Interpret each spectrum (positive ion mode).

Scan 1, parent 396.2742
55.055 <128> (C4H7+)
69.034 <287> (C4H5O+)
69.071 <189> (C5H9+)
79.055 <131> (C6H7+)
81.070 <268> (C6H9+)
91.055 <400> (C7H7+)
93.070 <999> (C7H9+)
95.050 <147> (C6H7O+)
95.086 <182> (C7H11+)
105.070 <221> (C8H9+)
107.086 <303> (C8H11+)
111.081 <315> (C7H11O+)
133.101 <120> (C10H13+)
165.127 <386>
Which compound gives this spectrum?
Level 3: related to the [M+NH4]+ ion of 14-hydroxy-14-(hydroxymethyl)-5,9-dimethyltetracyclo[11.2.1.0,.0,]hexadecane-5-carboxylic acid, CC1(C(=O)O)CCCC2(C)C3CCC4CC3(CCC12)CC4(O)CO, with +C2H2O (+42.0106 Da). (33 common, 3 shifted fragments) So [M+NH4]+ of C22H34O5. Treat the relationship as a lead only. Energy setting: 27.5.

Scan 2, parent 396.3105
67.055 <205> (C5H7+)
79.055 <470> (C6H7+)
81.070 <653> (C6H9+)
91.055 <646> (C7H7+)
93.070 <327> (C7H9+)
95.086 <199> (C7H11+)
105.070 <562> (C8H9+)
107.086 <999> (C8H11+)
125.096 <972> (C8H13O+)
131.085 <203> (C10H11+)
145.101 <436> (C11H13+)
159.116 <191> (C12H15+)
201.164 <286> (C15H21+)
219.174 <222> (C15H23O+)
Annotation?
Likely formula C23H38O4 ([M+NH4]+, ion C23H42NO4+). Estimated probability 0.96. Energy setting: 27.5.

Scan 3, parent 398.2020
57.034 <192> (C3H5O+)
61.029 <124> (C2H5O2+)
69.034 <268> (C4H5O+)
69.071 <406> (C5H9+)
73.029 <227> (C3H5O2+)
85.029 <999> (C4H5O2+)
97.029 <351> (C5H5O2+)
115.039 <125> (C5H7O3+)
127.039 <244> (C6H7O3+)
133.050 <178> (C5H9O4+)
145.050 <325> (C6H9O4+)
163.060 <224> (C6H11O5+)
218.081 <203> (C12H12NO3+)
236.091 <288>
What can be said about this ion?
The ion is C16H32NO10+. Class: Fatty Acyls. Estimated probability 1.00. Energy setting: 27.5.

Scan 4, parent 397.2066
71.050 <75> (C4H7O+)
79.055 <157> (C6H7+)
85.029 <92> (C4H5O2+)
91.055 <137> (C7H7+)
107.049 <277> (C7H7O+)
107.086 <127> (C8H11+)
121.065 <999> (C8H9O+)
127.075 <76> (C7H11O2+)
135.080 <735> (C9H11O+)
149.096 <352> (C10H13O+)
153.091 <97> (C9H13O2+)
167.106 <203> (C10H15O2+)
185.117 <97> (C10H17O3+)
217.143 <137> (C11H21O4+)
Which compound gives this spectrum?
Ion C17H33O10+; neutral C17H32O10, RDBE 2; structure open. Energy setting: 27.5.

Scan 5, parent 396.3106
79.055 <344> (C6H7+)
81.070 <626> (C6H9+)
91.055 <198> (C7H7+)
93.070 <274> (C7H9+)
95.086 <190> (C7H11+)
105.070 <407> (C8H9+)
107.086 <975> (C8H11+)
117.070 <217> (C9H9+)
119.086 <252> (C9H11+)
125.096 <999> (C8H13O+)
131.085 <206> (C10H11+)
145.101 <533> (C11H13+)
159.117 <222> (C12H15+)
201.164 <392> (C15H21+)
Which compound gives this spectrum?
Likely formula C23H38O4 ([M+NH4]+, ion C23H42NO4+). Estimated probability 0.96. Energy setting: 27.5.

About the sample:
Study organism: Illicium henryi
Mass spectrometer: Q Exactive
Data set: Reference metabolome of Illicium henryi, several tissues, redundant spectra removed
